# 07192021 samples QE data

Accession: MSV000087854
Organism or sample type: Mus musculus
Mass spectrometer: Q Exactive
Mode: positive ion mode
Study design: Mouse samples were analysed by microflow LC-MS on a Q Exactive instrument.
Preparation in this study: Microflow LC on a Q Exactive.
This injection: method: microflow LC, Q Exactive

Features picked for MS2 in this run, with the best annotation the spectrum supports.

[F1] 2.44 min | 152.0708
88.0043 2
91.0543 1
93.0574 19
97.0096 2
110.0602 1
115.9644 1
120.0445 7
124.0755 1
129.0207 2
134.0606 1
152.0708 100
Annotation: The ion is C8H10NO2+. Estimated probability 1.00.
Assigned peaks: 91.0543 C7H7+; 93.0574 C6H7N+•; 110.0602 C6H8NO+; 120.0445 C7H6NO+; 124.0755 C7H10NO+; 134.0606 C8H8NO+; 152.0708 C8H10NO2+ (precursor)

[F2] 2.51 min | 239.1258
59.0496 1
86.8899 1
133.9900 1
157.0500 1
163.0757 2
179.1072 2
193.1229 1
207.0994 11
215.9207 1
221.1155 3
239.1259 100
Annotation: C11H20NaO4+; most likely C11H20O4 as [M+Na]+. No structure assigned. Estimated probability 1.00.
Assigned peaks: 59.0496 C3H7O+; 179.1072 C11H15O2+; 207.0994 C10H16NaO3+; 221.1155 C11H18NaO3+; 239.1259 C11H20NaO4+ (precursor)

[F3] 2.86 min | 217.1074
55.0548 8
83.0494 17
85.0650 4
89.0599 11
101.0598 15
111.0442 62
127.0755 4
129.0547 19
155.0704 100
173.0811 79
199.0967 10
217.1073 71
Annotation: The ion is C10H17O5+. Estimated probability 0.99.
Assigned peaks: 55.0548 C4H7+; 83.0494 C5H7O+; 85.0650 C5H9O+; 89.0599 C4H9O2+; 101.0598 C5H9O2+; 111.0442 C6H7O2+; 127.0755 C7H11O2+; 129.0547 C6H9O3+; 155.0704 C8H11O3+; 173.0811 C8H13O4+; 199.0967 C10H15O4+; 217.1073 C10H17O5+ (precursor)

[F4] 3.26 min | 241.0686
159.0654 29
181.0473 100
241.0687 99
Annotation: C9H14O6, seen as [M+Na]+; assigned to triacetin, CC(=O)OCC(COC(C)=O)OC(C)=O. Likely class: Glycerolipids. Estimated probability 0.90.
Assigned peaks: 159.0654 C7H11O4+; 181.0473 C7H10NaO4+; 241.0687 C9H14NaO6+ (precursor)
Structure candidates for C9H14O6 [M+Na]+, most likely first: triacetin, CC(=O)OCC(COC(C)=O)OC(C)=O 0.90; not listed 0.10

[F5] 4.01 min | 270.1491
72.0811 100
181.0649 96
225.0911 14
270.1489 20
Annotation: C17H20NO2+; most likely C17H19NO2 as [M+H]+. No structure assigned. Estimated probability 0.99.
Assigned peaks: 72.0811 C4H10N+; 181.0649 C13H9O+; 225.0911 C15H13O2+; 270.1489 C17H20NO2+ (precursor)
Structure candidates for C17H19NO2 [M+H]+, most likely first: CC(OC(=O)c1ccc(-c2ccccc2)cc1)N(C)C (in silico) 0.07; CN(C)CCOC(=O)c1ccc(-c2ccccc2)cc1 (in silico) 0.04; not listed 0.89
